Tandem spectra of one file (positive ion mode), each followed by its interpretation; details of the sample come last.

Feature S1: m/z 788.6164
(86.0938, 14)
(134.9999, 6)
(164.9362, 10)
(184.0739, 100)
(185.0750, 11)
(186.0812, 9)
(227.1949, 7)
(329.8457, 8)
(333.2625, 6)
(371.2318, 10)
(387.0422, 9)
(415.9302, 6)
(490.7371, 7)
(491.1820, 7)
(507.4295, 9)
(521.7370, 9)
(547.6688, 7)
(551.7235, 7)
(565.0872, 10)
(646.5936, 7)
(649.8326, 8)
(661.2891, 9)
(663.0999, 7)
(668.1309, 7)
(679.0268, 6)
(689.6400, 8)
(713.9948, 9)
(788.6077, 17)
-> Fragments are those of a phosphatidylcholine. Mass fits PC 36:1, C44H86NO8P, as [M+H]+. Sum composition; the individual chains are not resolved. Elutes at 430 s.

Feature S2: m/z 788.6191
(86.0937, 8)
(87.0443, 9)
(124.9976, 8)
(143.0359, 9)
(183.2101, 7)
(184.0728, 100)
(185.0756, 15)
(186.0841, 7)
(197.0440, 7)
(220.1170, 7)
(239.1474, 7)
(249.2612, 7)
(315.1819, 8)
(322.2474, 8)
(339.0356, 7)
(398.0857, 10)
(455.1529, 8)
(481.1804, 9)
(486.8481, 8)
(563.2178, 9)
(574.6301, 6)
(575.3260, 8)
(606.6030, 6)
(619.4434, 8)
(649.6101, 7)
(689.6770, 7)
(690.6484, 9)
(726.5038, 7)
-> Fragments are those of a phosphatidylcholine. Mass fits PC 36:1, C44H86NO8P, as [M+H]+. Only the total of carbons and double bonds is known. Elutes at 457 s.

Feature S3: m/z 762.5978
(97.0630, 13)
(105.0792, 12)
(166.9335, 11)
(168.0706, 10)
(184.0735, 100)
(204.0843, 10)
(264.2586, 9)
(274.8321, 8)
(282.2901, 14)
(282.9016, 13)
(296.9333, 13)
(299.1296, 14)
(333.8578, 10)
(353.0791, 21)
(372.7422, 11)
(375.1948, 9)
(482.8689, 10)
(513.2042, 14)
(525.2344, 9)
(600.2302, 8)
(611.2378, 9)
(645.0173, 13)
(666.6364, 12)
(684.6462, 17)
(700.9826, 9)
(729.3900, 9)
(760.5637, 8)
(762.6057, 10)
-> Lipid: PC 34:0 (C42H84NO8P, [M+H]+). Sum composition; the individual chains are not resolved. Elutes at 481 s.

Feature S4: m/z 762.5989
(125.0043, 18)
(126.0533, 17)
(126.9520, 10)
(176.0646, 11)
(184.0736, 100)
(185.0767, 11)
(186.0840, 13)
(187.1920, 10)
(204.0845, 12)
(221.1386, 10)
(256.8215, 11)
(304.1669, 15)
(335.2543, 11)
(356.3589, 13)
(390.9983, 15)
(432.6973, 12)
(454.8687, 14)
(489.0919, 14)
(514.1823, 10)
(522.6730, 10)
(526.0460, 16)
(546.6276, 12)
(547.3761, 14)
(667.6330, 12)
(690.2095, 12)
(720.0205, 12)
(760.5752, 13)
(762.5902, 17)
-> PC 34:0, C42H84NO8P, [M+H]+; phosphatidylcholine by its class-specific fragments. Sum composition; the individual chains are not resolved. Elutes at 488 s.

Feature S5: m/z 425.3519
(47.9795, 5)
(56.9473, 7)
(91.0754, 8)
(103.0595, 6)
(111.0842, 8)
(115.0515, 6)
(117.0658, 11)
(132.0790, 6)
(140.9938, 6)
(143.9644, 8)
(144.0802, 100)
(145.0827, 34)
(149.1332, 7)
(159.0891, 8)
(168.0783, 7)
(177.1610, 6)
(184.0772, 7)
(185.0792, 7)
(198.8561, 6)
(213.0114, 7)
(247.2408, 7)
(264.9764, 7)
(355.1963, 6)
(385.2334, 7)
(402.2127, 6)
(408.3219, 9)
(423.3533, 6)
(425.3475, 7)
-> C28H45N2O+; most likely C28H44N2O as [M+H]+. No structure assigned. Class: Indoles and derivatives. (p = 0.96). Elutes at 556 s.

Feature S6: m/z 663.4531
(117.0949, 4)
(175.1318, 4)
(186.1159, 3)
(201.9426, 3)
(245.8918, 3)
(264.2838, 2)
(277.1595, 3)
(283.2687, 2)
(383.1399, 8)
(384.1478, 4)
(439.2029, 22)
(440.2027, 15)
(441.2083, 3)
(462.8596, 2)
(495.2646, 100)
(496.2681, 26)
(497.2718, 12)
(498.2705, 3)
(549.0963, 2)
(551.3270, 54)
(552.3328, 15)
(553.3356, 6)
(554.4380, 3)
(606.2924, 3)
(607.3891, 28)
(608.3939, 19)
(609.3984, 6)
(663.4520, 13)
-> Assigned ions: 551.3270 C34H48O4P+, 495.2646 C30H40O4P+. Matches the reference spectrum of Tris(2,4-di-tert-butylphenyl)phosphate. Formula C42H63O4P, ion [M+H]+, structure CC(C)(C)c1ccc(OP(=O)(Oc2ccc(C(C)(C)C)cc2C(C)(C)C)Oc2ccc(C(C)(C)C)cc2C(C)(C)C)c(C(C)(C)C)c1. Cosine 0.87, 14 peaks. Elutes at 777 s.

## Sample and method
Study organism: Homo sapiens
Mass spectrometer: maXis
Preparation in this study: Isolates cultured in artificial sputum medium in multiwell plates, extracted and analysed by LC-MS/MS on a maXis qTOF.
Study design: Cystic fibrosis bacterial and fungal isolates were grown in artificial sputum medium in plate format and profiled by LC-MS/MS. The design is a collection of isolates with blanks and mixed-culture controls, not a designed comparison.
Material: culture
Medium: artificial sputum medium
Dataset: CF Strains ASM Media
